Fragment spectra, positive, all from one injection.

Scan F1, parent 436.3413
TOP (>60%) | 149.023 [C8H5O3+]
HIGH (25-60%) | 376.258
MID (5-25%) | 229.003	71.086 [C5H11+]	57.071 [C4H9+]	167.034 [C8H7O4+]	117.010	89.060
LOW (<5%) | 183.042	165.031	92.021	279.159	59.061	391.283	83.050	120.134
Interpretation: Ion C26H46NO4+, likely [M+NH4]+ of C26H42O4; structure open. Estimated probability 0.91. Retention 167 s.

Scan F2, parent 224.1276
TOP (>60%) | 224.128 [C12H18NO3+ (precursor)]
HIGH (25-60%) | 165.054 [C9H9O3+ (loss of C3H9N)]	93.070 [C7H9+]
MID (5-25%) | 121.065 [C8H9O+]	79.055 [C6H7+]	58.066 [C3H8N+]	60.081 [C3H10N+]
LOW (<5%) | 149.023	91.054 [C7H7+]	119.049 [C8H7O+]	136.127	94.074	83.086
Interpretation: Ion formula C12H18NO3+; adduct and structure open. Estimated probability 1.00. Retention 193 s.
Ranked candidates for C12H18NO3 [M]+: tyrosine betaine, C[N+](C)(C)C(Cc1ccc(O)cc1)C(=O)O 10%; C[N+](C)(C)CC(OC(=O)O)c1ccccc1 (in silico) 5%; not listed 85%

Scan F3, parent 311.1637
TOP (>60%) | 311.163 [C20H23O3+ (precursor)]
HIGH (25-60%) | 133.065 [C9H9O+]	283.169	189.090 [C12H13O2+]
MID (5-25%) | 149.060 [C9H9O2+]	282.124	161.096 [C11H13O+]	161.059 [C10H9O2+]	121.028 [C7H5O2+]	149.096 [C10H13O+]	107.049 [C7H7O+]	105.070 [C8H9+]	135.081 [C9H11O+]	121.065 [C8H9O+]	109.101 [C8H13+]	254.094 [C16H14O3+•]	253.085	69.070 [C5H9+]
Interpretation: Ion formula C20H23O3+; adduct and structure open. Estimated probability 0.98. Retention 164 s.

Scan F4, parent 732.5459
TOP (>60%) | 59.050 [C3H7O+]
HIGH (25-60%) | 89.060 [C4H9O2+]
MID (5-25%) | 173.153 [C10H21O2+]	732.546 [C36H78NO13+ (precursor)]	103.076 [C5H11O2+]	57.071 [C4H9+]	115.112 [C7H15O+]	133.086 [C6H13O3+]	147.101 [C7H15O3+]	87.044 [C4H7O2+]	73.029 [C3H5O2+]	101.060 [C5H9O2+]	101.096 [C6H13O+]
LOW (<5%) | 145.122 [C8H17O2+]	159.138 [C9H19O2+]	117.091 [C6H13O2+]	87.081	205.143
Interpretation: Ion C36H78NO13+, likely [M+NH4]+ of C36H74O13; structure open. Estimated probability 0.92. Retention 161 s.

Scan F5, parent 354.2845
TOP (>60%) | 103.076 [C5H11O2+]
MID (5-25%) | 59.050 [C3H7O+]	58.066	87.044 [C4H7O2+]	140.143
LOW (<5%) | 240.232	175.133 [C9H19O3+]	163.132 [C8H19O3+]	57.071	149.060	119.070	175.015	95.086
Interpretation: Ion C17H40NO6+, likely [M+NH4]+ of C17H36O6; structure open. Estimated probability 0.92. Retention 168 s.
Ranked candidates for C17H36O6 [M+NH4]+: CCCCOCCOCCOCOCCOCCOCCCC 41%; not listed 59%

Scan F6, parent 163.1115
TOP (>60%) | 107.049 [C7H7O+ (loss of C4H8)]
HIGH (25-60%) | 135.080 [C9H11O+ (loss of C2H4)]
MID (5-25%) | 163.111 [C11H15O+ (precursor)]
LOW (<5%) | 108.053	136.084	91.055
Interpretation: Ion formula C11H15O+; adduct and structure open. Estimated probability 1.00. Retention 186 s.

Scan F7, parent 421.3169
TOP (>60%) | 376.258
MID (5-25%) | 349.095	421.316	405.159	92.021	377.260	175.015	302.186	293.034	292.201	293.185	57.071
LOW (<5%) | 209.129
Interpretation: No confident match or formula. Retention 152 s.

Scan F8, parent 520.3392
TOP (>60%) | 184.073 [C5H15NO4P+]
MID (5-25%) | 86.097 [C5H12N+]	520.339 [C26H51NO7P+ (precursor)]	125.000 [C2H6O4P+]
LOW (<5%) | 60.081	104.107
Interpretation: Lipid: LPC 18:2 (C26H50NO7P, [M+H]+). Retention 187 s.

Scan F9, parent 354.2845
TOP (>60%) | 103.076 [C5H11O2+]
MID (5-25%) | 175.015	59.050 [C3H7O+]	231.078	87.045 [C4H7O2+]	287.141	175.133 [C9H19O3+]	57.071 [C4H9+]
LOW (<5%) | 95.086 [C7H11+]	325.154	83.086
Interpretation: Ion C17H40NO6+, likely [M+NH4]+ of C17H36O6; structure open. Estimated probability 0.91. Retention 177 s.
Ranked candidates for C17H36O6 [M+NH4]+: CCCCOCCOCCOCOCCOCCOCCCC 40%; not listed 60%

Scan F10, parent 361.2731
TOP (>60%) | 361.273 [C23H37O3+ (precursor)]
HIGH (25-60%) | 67.055 [C5H7+]	93.070 [C7H9+]	91.055 [C7H7+]	81.070 [C6H9+]	79.055 [C6H7+]	95.086 [C7H11+]	105.070 [C8H9+]	119.085 [C9H11+]
MID (5-25%) | 69.070 [C5H9+]	107.086 [C8H11+]	121.101 [C9H13+]	129.055 [C6H9O3+]	109.101 [C8H13+]	133.101 [C10H13+]	92.022	57.034 [C3H5O+]	203.179 [C15H23+]
Interpretation: Ion formula C23H37O3+; adduct and structure open. Possibly formed in the source. Estimated probability 1.00. Retention 152 s.

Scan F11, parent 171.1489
TOP (>60%) | 171.149 [C9H19N2O+ (precursor)]	89.071 [C3H9N2O+ (loss of C6H10)]
HIGH (25-60%) | 72.045 [C3H6NO+ (loss of C6H13N)]
MID (5-25%) | 83.086 [C6H11+ (loss of C3H8N2O)]	111.092 [C6H11N2+ (loss of C3H8O)]
LOW (<5%) | 92.022	55.055 [C4H7+]	148.977	70.066	68.050
Interpretation: Ion C9H19N2O+, likely [M+H]+ of C9H18N2O; structure open. Estimated probability 0.92. Retention 172 s.
Ranked candidates for C9H18N2O [M+H]+: 3-Cyclohexyl-1,1-dimethylurea, CN(C)C(=O)NC1CCCCC1 28%; not listed 72%

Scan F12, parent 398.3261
TOP (>60%) | 85.029 [C4H5O2+]
HIGH (25-60%) | 398.326 [C23H44NO4+ (precursor)]
MID (5-25%) | 60.082 [C3H10N+]	92.023
LOW (<5%) | 149.060	119.085	95.086	144.101	135.117	69.071	240.995
Interpretation: Ion formula C23H44NO4+; adduct and structure open. Estimated probability 1.00. Retention 190 s.

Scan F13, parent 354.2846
TOP (>60%) | 103.076 [C5H11O2+]
MID (5-25%) | 59.050 [C3H7O+]	87.044 [C4H7O2+]	175.133 [C9H19O3+]
LOW (<5%) | 119.070	354.283 [C17H40NO6+ (precursor)]	57.071	89.060	163.133	101.096	104.079	149.060	175.111
Interpretation: Ion C17H40NO6+, likely [M+NH4]+ of C17H36O6; structure open. Class: Organooxygen compounds. Estimated probability 0.95. Retention 149 s.
Ranked candidates for C17H36O6 [M+NH4]+: CCCCOCCOCCOCOCCOCCOCCCC 42%; not listed 58%

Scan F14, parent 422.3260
TOP (>60%) | 422.325 [C25H44NO4+ (precursor)]	85.029 [C4H5O2+]
HIGH (25-60%) | 376.258	405.299	377.262	309.256
MID (5-25%) | 60.082 [C3H10N+]	95.086 [C7H11+]	81.070 [C6H9+]	67.055 [C5H7+]	184.073 [C9H12O4+•]	109.101 [C8H13+]	373.273	136.112 [C9H14N+]	145.101 [C11H13+]	355.261	185.077	92.023
Interpretation: Ion formula C25H44NO4+; adduct and structure open. Estimated probability 0.99. Retention 173 s.

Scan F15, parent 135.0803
TOP (>60%) | 107.086 [C8H11+ (loss of CO)]	107.049 [C7H7O+ (loss of C2H4)]
MID (5-25%) | 91.055 [C7H7+ (loss of C2H4O)]	135.080 [C9H11O+ (precursor)]	105.070 [C8H9+ (loss of CH2O)]	116.968	119.061	92.932	108.089
LOW (<5%) | 79.055 [C6H7+ (loss of C3H4O)]	108.053	109.065 [C7H9O+ (loss of C2H2)]	88.937	93.070
Interpretation: Ion formula C9H11O+; adduct and structure open. Estimated probability 1.00. Retention 168 s.

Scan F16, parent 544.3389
TOP (>60%) | 184.073 [C5H15NO4P+]
MID (5-25%) | 86.097 [C5H12N+]	544.339 [C28H51NO7P+ (precursor)]	125.000 [C2H6O4P+]
LOW (<5%) | 104.107 [C5H14NO+]	60.082
Interpretation: [M+H]+ of LPC 20:4, C28H50NO7P (rule-based lipid annotation). Retention 178 s.

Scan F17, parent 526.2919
TOP (>60%) | 385.273 [C25H37O3+]
HIGH (25-60%) | 62.061 [C2H8NO+]	526.284	508.284 [C27H43NO6P+ (loss of H2O)]	79.055 [C6H7+]	93.070 [C7H9+]	67.055 [C5H7+]	81.070 [C6H9+]
MID (5-25%) | 91.055 [C7H7+]	105.070 [C8H9+]	86.097	119.086 [C9H11+]	98.984 [H4O4P+]	95.086 [C7H11+]	117.070 [C9H9+]	133.101 [C10H13+]	386.278	131.086 [C10H11+]
Interpretation: LPE 22:6, C27H44NO7P, [M+H]+; lysophosphatidylethanolamine by its class-specific fragments. Retention 191 s.

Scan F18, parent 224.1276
TOP (>60%) | 224.127 [C12H18NO3+ (precursor)]
HIGH (25-60%) | 165.054 [C9H9O3+ (loss of C3H9N)]	93.070 [C7H9+]
MID (5-25%) | 121.065 [C8H9O+]	79.055 [C6H7+]	58.066 [C3H8N+]	91.054 [C7H7+]
LOW (<5%) | 98.984	119.049 [C8H7O+]	60.081 [C3H10N+]	135.044 [C8H7O2+ (loss of C4H11NO)]	81.070 [C6H9+]	95.086 [C7H11+]	121.102	109.102	184.223	84.024	69.070
Interpretation: Ion formula C12H18NO3+; adduct and structure open. Estimated probability 1.00. Retention 170 s.
Ranked candidates for C12H18NO3 [M]+: tyrosine betaine, C[N+](C)(C)C(Cc1ccc(O)cc1)C(=O)O 10%; C[N+](C)(C)CC(OC(=O)O)c1ccccc1 (in silico) 5%; not listed 85%

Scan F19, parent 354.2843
TOP (>60%) | 103.076 [C5H11O2+]
MID (5-25%) | 59.050 [C3H7O+]	149.059	87.044 [C4H7O2+]	92.020	175.133 [C9H19O3+]	101.096 [C6H13O+]
LOW (<5%) | 121.028	119.070	57.071	55.055	83.086	95.086	69.070
Interpretation: Ion C17H40NO6+, likely [M+NH4]+ of C17H36O6; structure open. Estimated probability 0.91. Retention 159 s.
Ranked candidates for C17H36O6 [M+NH4]+: CCCCOCCOCCOCOCCOCCOCCCC 41%; not listed 59%

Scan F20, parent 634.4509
TOP (>60%) | 89.060 [C4H9O2+]
HIGH (25-60%) | 634.451 [C33H64NO10+ (precursor)]	133.086 [C6H13O3+]	617.424	71.086 [C5H11+]	104.107	291.232 [C19H31O2+]
MID (5-25%) | 121.065 [C8H9O+]	247.204	566.321	87.044 [C4H7O2+]	177.111	57.071 [C4H9+]	59.050 [C3H7O+]	507.248	85.102 [C6H13+]	147.080 [C10H11O+]
LOW (<5%) | 91.055 [C7H7+]
Interpretation: Ion formula C33H64NO10+; adduct and structure open. Estimated probability 1.00. Retention 189 s.

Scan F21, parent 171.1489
TOP (>60%) | 171.149 [C9H19N2O+ (precursor)]	89.071 [C3H9N2O+ (loss of C6H10)]	72.045 [C3H6NO+ (loss of C6H13N)]
MID (5-25%) | 83.086 [C6H11+ (loss of C3H8N2O)]	111.092 [C6H11N2+ (loss of C3H8O)]	156.093	148.977
LOW (<5%) | 55.055 [C4H7+]	70.066 [C4H8N+]	92.020	109.101
Interpretation: Ion C9H19N2O+, likely [M+H]+ of C9H18N2O; structure open. Estimated probability 0.91. Retention 145 s.
Ranked candidates for C9H18N2O [M+H]+: 3-Cyclohexyl-1,1-dimethylurea, CN(C)C(=O)NC1CCCCC1 28%; not listed 72%

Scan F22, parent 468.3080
TOP (>60%) | 184.073 [C5H15NO4P+]	104.107 [C5H14NO+]
HIGH (25-60%) | 468.308 [C22H47NO7P+ (precursor)]	86.097 [C5H12N+]
MID (5-25%) | 125.000 [C2H6O4P+]	60.081 [C3H10N+]	450.297
LOW (<5%) | 285.242	185.076	52.035
Interpretation: lysophosphatidylcholine; LPC 14:0; C22H46NO7P; [M+H]+. Branching and the place of the chain on the backbone are not determined. Retention 176 s.

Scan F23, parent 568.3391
TOP (>60%) | 184.073 [C5H15NO4P+]
MID (5-25%) | 86.097 [C5H12N+]	125.000 [C2H6O4P+]	568.339 [C30H51NO7P+ (precursor)]
LOW (<5%) | 60.081	104.107
Interpretation: lysophosphatidylcholine; LPC 22:6; C30H50NO7P; [M+H]+. Retention 174 s.

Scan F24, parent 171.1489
TOP (>60%) | 171.149 [C9H19N2O+ (precursor)]	89.071 [C3H9N2O+ (loss of C6H10)]
HIGH (25-60%) | 72.045 [C3H6NO+ (loss of C6H13N)]
MID (5-25%) | 83.086 [C6H11+ (loss of C3H8N2O)]	111.092 [C6H11N2+ (loss of C3H8O)]
LOW (<5%) | 70.066 [C4H8N+]	55.055 [C4H7+]	148.977	92.022
Interpretation: Ion C9H19N2O+, likely [M+H]+ of C9H18N2O; structure open. Estimated probability 0.92. Retention 154 s.
Ranked candidates for C9H18N2O [M+H]+: 3-Cyclohexyl-1,1-dimethylurea, CN(C)C(=O)NC1CCCCC1 28%; not listed 72%

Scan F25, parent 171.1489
TOP (>60%) | 171.149 [C9H19N2O+ (precursor)]	89.071 [C3H9N2O+ (loss of C6H10)]
HIGH (25-60%) | 72.045 [C3H6NO+ (loss of C6H13N)]
MID (5-25%) | 83.086 [C6H11+ (loss of C3H8N2O)]	111.092 [C6H11N2+ (loss of C3H8O)]
LOW (<5%) | 70.066 [C4H8N+]	55.055 [C4H7+]	156.093	92.020
Interpretation: Ion C9H19N2O+, likely [M+H]+ of C9H18N2O; structure open. Estimated probability 0.92. Retention 181 s.
Ranked candidates for C9H18N2O [M+H]+: 3-Cyclohexyl-1,1-dimethylurea, CN(C)C(=O)NC1CCCCC1 28%; not listed 72%

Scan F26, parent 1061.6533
TOP (>60%) | 146.981 [C2H5NaO4P+]	542.321	1061.652 [C52H100N2NaO14P2+ (precursor)]
HIGH (25-60%) | 483.247	86.097 [C5H12N+]	337.273 [C19H38NaO3+]
MID (5-25%) | 104.107 [C5H14NO+]	81.070 [C6H9+]	543.325	359.254 [C18H35N2O5+]	95.086 [C7H11+]
LOW (<5%) | 484.251	109.101	89.060	117.964	83.086	184.073	79.055
Interpretation: Ion formula C52H100N2NaO14P2+; adduct and structure open. Estimated probability 0.90. Retention 189 s.

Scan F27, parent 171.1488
TOP (>60%) | 171.149 [C9H19N2O+ (precursor)]	89.071 [C3H9N2O+ (loss of C6H10)]
HIGH (25-60%) | 72.045 [C3H6NO+ (loss of C6H13N)]
MID (5-25%) | 83.086 [C6H11+ (loss of C3H8N2O)]	111.092 [C6H11N2+ (loss of C3H8O)]	148.977
LOW (<5%) | 55.055 [C4H7+]	70.066 [C4H8N+]
Interpretation: Ion C9H19N2O+, likely [M+H]+ of C9H18N2O; structure open. Estimated probability 0.92. Retention 192 s.
Ranked candidates for C9H18N2O [M+H]+: 3-Cyclohexyl-1,1-dimethylurea, CN(C)C(=O)NC1CCCCC1 28%; not listed 72%

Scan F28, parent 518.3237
TOP (>60%) | 184.073 [C5H15NO4P+]	104.107 [C5H14NO+]	102.055 [C4H8NO2+]
HIGH (25-60%) | 518.323 [C26H49NO7P+ (precursor)]	86.097 [C5H12N+]
MID (5-25%) | 125.000 [C2H6O4P+]	60.082 [C3H10N+]	500.315 [C26H47NO6P+ (loss of H2O)]	119.085 [C9H11+]
LOW (<5%) | 58.066 [C3H8N+]	92.021	95.086	185.077
Interpretation: lysophosphatidylcholine; LPC 18:3; C26H48NO7P; [M+H]+. Double-bond position and branching are not determined. Retention 178 s.

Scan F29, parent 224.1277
TOP (>60%) | 224.127 [C12H18NO3+ (precursor)]
HIGH (25-60%) | 93.070 [C7H9+]	165.054 [C9H9O3+ (loss of C3H9N)]
MID (5-25%) | 121.065 [C8H9O+]	79.055 [C6H7+]	58.066 [C3H8N+]	60.081 [C3H10N+]
LOW (<5%) | 109.101 [C8H13+]	165.126	91.054 [C7H7+]	95.086 [C7H11+]	81.070 [C6H9+]	119.049 [C8H7O+]	107.086 [C8H11+]	100.076	133.829	79.059	152.194
Interpretation: Ion formula C12H18NO3+; adduct and structure open. Estimated probability 1.00. Retention 160 s.
Ranked candidates for C12H18NO3 [M]+: tyrosine betaine, C[N+](C)(C)C(Cc1ccc(O)cc1)C(=O)O 10%; C[N+](C)(C)CC(OC(=O)O)c1ccccc1 (in silico) 5%; not listed 85%

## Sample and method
Organism or sample type: Homo sapiens
MS platform: Q-Exactive MS
Study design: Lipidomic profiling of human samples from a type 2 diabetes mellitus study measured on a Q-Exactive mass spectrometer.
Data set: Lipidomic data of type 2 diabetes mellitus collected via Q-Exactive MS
